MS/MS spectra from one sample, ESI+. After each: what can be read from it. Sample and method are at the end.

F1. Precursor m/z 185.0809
50-100%: 125.0600 [C7H9O2+], 153.0547 [C8H9O3+]
20-50%: 110.0367 [C6H6O2+•], 154.0626 [C8H10O3+•], 185.0811 [precursor]
5-20%: 95.0134 [C5H3O2+], 111.0446 [C6H7O2+], 139.0391 [C7H7O3+], 170.0573
0-5%: 83.0499 [C5H7O+]
-> Level 2: 3,4,5-Trimethoxyphenol | C9H12O4 | [M+H]+ | COc1cc(O)cc(OC)c1OC. CE 27.5.

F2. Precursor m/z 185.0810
50-100%: 125.0600 [C7H9O2+], 153.0547 [C8H9O3+]
20-50%: 110.0368 [C6H6O2+•], 154.0627 [C8H10O3+•], 185.0812 [precursor]
5-20%: 111.0446 [C6H7O2+], 121.1015, 138.9896, 139.0390 [C7H7O3+], 181.0289
-> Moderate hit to 3,4,5-Trimethoxyphenol, COc1cc(O)cc(OC)c1OC; C9H12O4 as [M+H]+. The formula is firmer than the structure. Belongs to Benzenoids > Phenols. CE 27.5.

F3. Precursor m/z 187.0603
50-100%: 127.0393 [C6H7O3+], 155.0341 [C7H7O4+]
20-50%: 141.0548 [C7H9O3+]
5-20%: 69.0343 [C4H5O+], 81.0342 [C5H5O+], 84.0450, 85.0291 [C4H5O2+], 109.0289 [C6H5O2+], 112.0159 [C5H4O3+•], 187.0604 [precursor]
-> Ion C8H11O5+, likely [M+H]+ of C8H10O5; structure open. Estimated probability 0.93. CE 27.5.
Chance of each structure for C8H10O5 [M+H]+: 5,6-dimethoxybenzene-1,2,4-triol, COc1c(O)cc(O)c(O)c1OC (8%); 3,6-dimethoxybenzene-1,2,4-triol, COc1cc(O)c(OC)c(O)c1O (in silico) (7%); 2,4-dimethoxybenzene-1,3,5-triol, COc1c(O)cc(O)c(OC)c1O (4%); 4R-Talactone B, COC(=O)CC1=C(O)C(=O)OC1C (4%); not listed (77%)

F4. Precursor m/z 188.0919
50-100%: 84.0451 [C4H6NO+]
5-20%: 61.0293 [C2H5O2+], 85.0291 [C4H5O2+], 87.0447 [C4H7O2+], 188.0920 [precursor]
0-5%: 59.0500, 83.0498 [C5H7O+], 110.0605, 126.0552 [C6H8NO2+], 128.0708 [C6H10NO2+]
-> Ion formula C8H14NO4+; adduct and structure open. Likely class: Organooxygen compounds. Estimated probability 1.00. CE 27.5.

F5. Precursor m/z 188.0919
50-100%: 84.0451 [C4H6NO+]
5-20%: 61.0293 [C2H5O2+], 85.0291 [C4H5O2+], 87.0446 [C4H7O2+], 128.0708 [C6H10NO2+], 145.0888, 160.0757, 160.1120, 188.0921 [precursor]
0-5%: 126.0551 [C6H8NO2+]
-> Ion formula C8H14NO4+; adduct and structure open. Likely class: Organooxygen compounds. Estimated probability 1.00. CE 27.5.

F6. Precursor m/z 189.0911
50-100%: 174.0677 [C11H10O2+•], 189.0911 [precursor]
20-50%: 129.0701 [C10H9+]
5-20%: 128.0622 [C10H8+•], 131.0857 [C10H11+], 156.0935, 157.0650 [C11H9O+], 158.0728 [C11H10O+•], 161.0963 [C11H13O+], 171.1170
-> Ion formula C12H13O2+; adduct and structure open. Estimated probability 1.00. CE 27.5.

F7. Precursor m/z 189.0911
50-100%: 160.0521 [C10H8O2+•], 161.0599 [C10H9O2+], 189.0912 [precursor]
5-20%: 70.0660, 91.0548 [C7H7+], 105.0704 [C8H9+], 115.0546 [C9H7+], 119.0860 [C9H11+], 131.0857 [C10H11+], 147.1169
-> Ion formula C12H13O2+; adduct and structure open. Estimated probability 0.99. CE 27.5.

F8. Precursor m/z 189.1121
50-100%: 57.0708 [C4H9+], 127.0757 [C7H11O2+]
20-50%: 55.0552 [C4H7+], 57.0344 [C3H5O+], 69.0706 [C5H9+], 81.0707 [C6H9+], 85.0291 [C4H5O2+], 85.0654 [C5H9O+], 149.0234, 153.0914 [C9H13O2+]
-> Ion formula C9H17O4+; adduct and structure open. Estimated probability 0.99. CE 27.5.

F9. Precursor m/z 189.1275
50-100%: 189.1273 [precursor]
20-50%: 91.0549 [C7H7+], 105.0704 [C8H9+], 129.0700 [C10H9+], 171.1172 [C13H15+]
5-20%: 79.0549 [C6H7+], 119.0858 [C9H11+], 133.1014 [C10H13+], 143.0858 [C11H11+], 145.1016 [C11H13+]
-> Ion formula C13H17O+; adduct and structure open. Estimated probability 1.00. CE 27.5.

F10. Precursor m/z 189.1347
50-100%: 70.0659 [C4H8N+], 189.1346 [precursor]
20-50%: 74.0720, 84.0814, 116.0709 [C5H10NO2+ (piece *CCCC(N)C(=O)O)]
5-20%: 57.0456 [C2H5N2+], 60.0816, 115.0869 [C5H11N2O+], 130.0864, 144.1132 [C6H14N3O+]
-> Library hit: Targinine; C7H16N4O2; [M+H]+; CN=C(N)NCCCC(N)C(=O)O. CE 27.5.

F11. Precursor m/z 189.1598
50-100%: 84.0815 [C5H10N+]
20-50%: 60.0817 [C3H10N+], 130.0865 [C6H12NO2+], 189.1599 [precursor]
0-5%: 67.0551, 144.1383
-> Ion formula C9H21N2O2+; adduct and structure open. Likely class: Carboxylic acids and derivatives. Estimated probability 1.00. CE 27.5.

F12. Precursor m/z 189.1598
50-100%: 84.0815 [C5H10N+]
20-50%: 60.0817 [C3H10N+], 130.0865 [C6H12NO2+], 189.1599 [precursor]
0-5%: 67.0551, 144.1383
-> Ion formula C9H21N2O2+; adduct and structure open. Likely class: Carboxylic acids and derivatives. Estimated probability 1.00. CE 27.5.

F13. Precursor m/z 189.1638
50-100%: 95.0861 [C7H11+], 105.0703 [C8H9+], 119.0858 [C9H11+], 133.1013 [C10H13+], 189.1638 [precursor]
20-50%: 81.0706 [C6H9+], 107.0860 [C8H11+], 147.1169 [C11H15+], 161.1325 [C12H17+]
5-20%: 109.1015 [C8H13+]
-> Ion formula C14H21+; adduct and structure open. Estimated probability 1.00. CE 27.5.

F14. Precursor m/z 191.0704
50-100%: 111.0081 [C5H3O3+], 191.0703 [precursor]
20-50%: 133.1013
5-20%: 68.9979 [C3HO2+], 81.0706, 105.0703 [C8H9+], 107.0496 [C7H7O+], 107.0860 [C8H11+], 163.0391 [C9H7O3+], 173.1326
-> Ion formula C11H11O3+; adduct and structure open. Estimated probability 0.98. CE 27.5.

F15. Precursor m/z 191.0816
50-100%: 191.0819 [precursor]
20-50%: 118.0655 [C8H8N+], 132.0446 [C8H6NO+], 145.0761 [C9H9N2+], 146.0601 [C9H8NO+], 164.0706 [C9H10NO2+], 173.0713 [C10H9N2O+]
5-20%: 120.0448 [C7H6NO+], 123.0444 [C7H7O2+], 174.0551 [C10H8NO2+]
-> Ion C10H11N2O2+, likely [M+H]+ of C10H10N2O2; structure open. Estimated probability 0.70. CE 27.5.

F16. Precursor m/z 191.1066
50-100%: 145.1012 [C11H13+], 163.1118 [C11H15O+], 191.1066 [precursor]
20-50%: 79.0549 [C6H7+], 91.0548 [C7H7+], 93.0704 [C7H9+], 107.0859 [C8H11+], 121.1014 [C9H13+], 131.0856 [C10H11+], 173.0963 [C12H13O+]
-> Ion formula C12H15O2+; adduct and structure open. Estimated probability 1.00. CE 27.5.
Chance of each structure: CCC=Cc1oc(O)c2c1CCC=C2 as [M+H]+ (9%); O=C1CC2CCC(=O)C2CC=CCCO1 as [M+H-H2O]+ (5%); O=C(O)CCCCCCC1=CC=CC1=O as [M+H-H2O]+ (in silico) (4%); not listed (82%)

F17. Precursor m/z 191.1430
50-100%: 133.1014 [C10H13+], 191.1431 [precursor]
20-50%: 69.0343 [C4H5O+], 107.0859 [C8H11+], 173.1328 [C13H17+]
5-20%: 95.0862 [C7H11+], 105.0703 [C8H9+], 121.1015 [C9H13+], 131.0856 [C10H11+], 135.0806 [C9H11O+]
-> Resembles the [M+H-2H2O]+ spectrum of Dihydrojasmonic Acid (CCCCCC1C(=O)CCC1CC(=O)O, m/z 177.1274); the precursor differs by +CH2. 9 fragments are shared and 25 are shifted. Ion formula C13H19O+. Most simply one more CH2 (methylated form or homolog), position undetermined. Treat the relationship as a lead only. CE 27.5.

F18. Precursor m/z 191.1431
50-100%: 131.0856 [C10H11+], 133.1013 [C10H13+], 173.1327 [C13H17+], 191.1432 [precursor]
20-50%: 105.0703 [C8H9+], 107.0859 [C8H11+], 119.0857 [C9H11+], 121.1014 [C9H13+], 135.0808 [C9H11O+], 145.1012 [C11H13+]
-> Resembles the [M+H-2H2O]+ spectrum of Dihydrojasmonic Acid (CCCCCC1C(=O)CCC1CC(=O)O, m/z 177.1274); the precursor differs by +CH2. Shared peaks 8, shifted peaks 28. That gives C13H19O+. Reads as one more CH2 (methylated form or homolog). The scaffold is a hypothesis. CE 27.5.

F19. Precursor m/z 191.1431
50-100%: 133.1014 [C10H13+]
20-50%: 137.0963 [C9H13O+]
5-20%: 69.0343 [C4H5O+], 105.0704 [C8H9+], 107.0860 [C8H11+], 109.1016 [C8H13+], 121.1016 [C9H13+], 149.1327 [C11H17+], 173.1328 [C13H17+], 191.1432 [precursor]
-> Ion formula C13H19O+; adduct and structure open. Estimated probability 1.00. CE 27.5.
Chance of each structure: CC1=CC(=O)CC(C)(C)C1C=CC(C)O as [M+H-H2O]+ (9%); 4-(2,6,6-Trimethylcyclohexa-1,3-dienyl)but-3-en-2-one, CC(=O)C=CC1=C(C)C=CCC1(C)C as [M+H]+ (5%); CC(=O)C=CC1C(C)=CCC(O)C1(C)C as [M+H-H2O]+ (4%); Megastigmatrienone, C=CC=CC1C(C)=CC(=O)CC1(C)C as [M+H]+ (3%); not listed (79%)

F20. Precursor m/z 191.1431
50-100%: 133.1013 [C10H13+], 191.1430 [precursor]
20-50%: 105.0703 [C8H9+], 107.0859 [C8H11+], 119.0858 [C9H11+], 121.1014 [C9H13+], 131.0857 [C10H11+], 173.1327 [C13H17+]
5-20%: 69.0343 [C4H5O+], 93.0704 [C7H9+]
-> Ion formula C13H19O+; adduct and structure open. Estimated probability 1.00. CE 27.5.

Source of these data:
Study organism: Macadamia ternifolia
Acquired on: Q Exactive
Dataset: Reference metabolome of Macadamia ternifolia, several tissues, redundant spectra removed
